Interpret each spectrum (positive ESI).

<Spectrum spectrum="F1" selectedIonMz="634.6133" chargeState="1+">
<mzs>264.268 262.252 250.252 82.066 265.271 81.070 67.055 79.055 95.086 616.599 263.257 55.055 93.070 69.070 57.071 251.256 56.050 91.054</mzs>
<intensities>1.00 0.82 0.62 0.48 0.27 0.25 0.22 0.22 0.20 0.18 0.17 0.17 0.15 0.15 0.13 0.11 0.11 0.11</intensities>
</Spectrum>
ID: Level 3: Cer 41:2;O2 | C41H79NO3 | [M+H]+. tR 5.0 min.
Peak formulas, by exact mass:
- m/z 264.268 C18H34N+
- m/z 262.252 C18H32N+
- m/z 250.252 C17H32N+
- m/z 95.086 C7H11+
- m/z 93.070 C7H9+
- m/z 91.054 C7H7+
- m/z 82.066 C5H8N+
- m/z 81.070 C6H9+
- m/z 79.055 C6H7+
- m/z 69.070 C5H9+
- m/z 67.055 C5H7+
- m/z 57.071 C4H9+
- m/z 56.050 C3H6N+
- m/z 55.055 C4H7+

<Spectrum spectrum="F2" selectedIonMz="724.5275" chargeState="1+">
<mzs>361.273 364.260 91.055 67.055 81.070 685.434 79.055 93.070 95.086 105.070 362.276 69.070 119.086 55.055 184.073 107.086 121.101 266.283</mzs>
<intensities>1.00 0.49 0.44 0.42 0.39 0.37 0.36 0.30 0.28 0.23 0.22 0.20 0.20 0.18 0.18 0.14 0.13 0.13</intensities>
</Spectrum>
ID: The ion is C41H75NO7P+. Class: Glycerophospholipids. tR 5.0 min.
Peak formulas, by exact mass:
- m/z 364.260 C18H39NO4P+
- m/z 361.273 C23H37O3+
- m/z 266.283 C18H36N+
- m/z 184.073 C5H15NO4P+
- m/z 121.101 C9H13+
- m/z 119.086 C9H11+
- m/z 107.086 C8H11+
- m/z 105.070 C8H9+
- m/z 95.086 C7H11+
- m/z 93.070 C7H9+
- m/z 91.055 C7H7+
- m/z 81.070 C6H9+
- m/z 79.055 C6H7+
- m/z 69.070 C5H9+
- m/z 67.055 C5H7+
- m/z 55.055 C4H7+

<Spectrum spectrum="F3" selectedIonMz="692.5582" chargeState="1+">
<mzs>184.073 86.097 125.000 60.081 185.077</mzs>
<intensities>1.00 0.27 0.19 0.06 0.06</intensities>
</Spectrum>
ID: [M+H]+ of PC O-30:0, C38H78NO7P (rule-based lipid annotation). tR 5.0 min.
Peak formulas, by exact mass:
- m/z 184.073 C5H15NO4P+
- m/z 125.000 C2H6O4P+
- m/z 86.097 C5H12N+
- m/z 60.081 C3H10N+

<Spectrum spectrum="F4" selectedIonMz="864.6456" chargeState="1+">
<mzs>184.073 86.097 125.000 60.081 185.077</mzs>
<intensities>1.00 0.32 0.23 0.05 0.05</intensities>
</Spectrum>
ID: [M+H]+ of PC 42:5, C50H90NO8P (rule-based lipid annotation). tR 5.0 min.
Peak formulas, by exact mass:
- m/z 184.073 C5H15NO4P+
- m/z 125.000 C2H6O4P+
- m/z 86.097 C5H12N+
- m/z 60.081 C3H10N+

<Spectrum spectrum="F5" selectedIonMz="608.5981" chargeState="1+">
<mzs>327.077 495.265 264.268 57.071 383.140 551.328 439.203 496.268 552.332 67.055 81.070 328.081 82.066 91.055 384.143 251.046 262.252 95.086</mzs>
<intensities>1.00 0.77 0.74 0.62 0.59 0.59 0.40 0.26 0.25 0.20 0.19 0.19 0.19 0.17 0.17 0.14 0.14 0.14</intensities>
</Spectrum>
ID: ceramide; Cer 18:1;O2/21:0; C39H77NO3; [M+H]+. Double-bond positions are not determined. tR 5.1 min.
Peak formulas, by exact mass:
- m/z 264.268 C18H34N+
- m/z 262.252 C18H32N+
- m/z 95.086 C7H11+
- m/z 91.055 C7H7+
- m/z 82.066 C5H8N+
- m/z 81.070 C6H9+
- m/z 67.055 C5H7+
- m/z 57.071 C4H9+

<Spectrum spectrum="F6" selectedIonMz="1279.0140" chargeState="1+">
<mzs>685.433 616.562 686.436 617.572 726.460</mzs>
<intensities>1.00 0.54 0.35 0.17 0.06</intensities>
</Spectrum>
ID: Not annotated. tR 5.1 min.

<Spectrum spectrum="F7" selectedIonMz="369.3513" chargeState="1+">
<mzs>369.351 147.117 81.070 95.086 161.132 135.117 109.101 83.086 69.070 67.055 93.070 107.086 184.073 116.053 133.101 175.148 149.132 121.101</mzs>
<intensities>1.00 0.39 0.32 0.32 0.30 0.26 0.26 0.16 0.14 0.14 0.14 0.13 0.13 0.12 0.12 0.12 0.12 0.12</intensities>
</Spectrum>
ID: Formula only (level 4): ion C27H45+; adduct uncertain. tR 5.1 min.
Peak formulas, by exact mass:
- m/z 369.351 C27H45+ precursor
- m/z 175.148 C13H19+
- m/z 161.132 C12H17+
- m/z 149.132 C11H17+
- m/z 147.117 C11H15+
- m/z 135.117 C10H15+
- m/z 133.101 C10H13+
- m/z 121.101 C9H13+
- m/z 109.101 C8H13+
- m/z 107.086 C8H11+
- m/z 95.086 C7H11+
- m/z 93.070 C7H9+
- m/z 83.086 C6H11+
- m/z 81.070 C6H9+
- m/z 69.070 C5H9+
- m/z 67.055 C5H7+

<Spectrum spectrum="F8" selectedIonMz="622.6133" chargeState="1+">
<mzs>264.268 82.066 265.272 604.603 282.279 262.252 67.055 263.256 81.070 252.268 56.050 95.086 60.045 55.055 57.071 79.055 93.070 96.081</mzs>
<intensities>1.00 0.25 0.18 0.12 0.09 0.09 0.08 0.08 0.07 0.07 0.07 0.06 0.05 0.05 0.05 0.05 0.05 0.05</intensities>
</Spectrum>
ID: Lipid: Cer 18:1;O2/22:0 (C40H79NO3, [M+H]+). tR 5.2 min.
Peak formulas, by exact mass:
- m/z 604.603 C40H78NO2+ loss of H2O
- m/z 282.279 C18H36NO+
- m/z 264.268 C18H34N+
- m/z 262.252 C18H32N+
- m/z 252.268 C17H34N+
- m/z 96.081 C6H10N+
- m/z 95.086 C7H11+
- m/z 93.070 C7H9+
- m/z 82.066 C5H8N+
- m/z 81.070 C6H9+
- m/z 79.055 C6H7+
- m/z 67.055 C5H7+
- m/z 60.045 C2H6NO+
- m/z 57.071 C4H9+
- m/z 56.050 C3H6N+
- m/z 55.055 C4H7+

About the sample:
MS platform: Q Exactive Plus
Method: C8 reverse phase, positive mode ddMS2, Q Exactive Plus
Run type: pooled QC
Title: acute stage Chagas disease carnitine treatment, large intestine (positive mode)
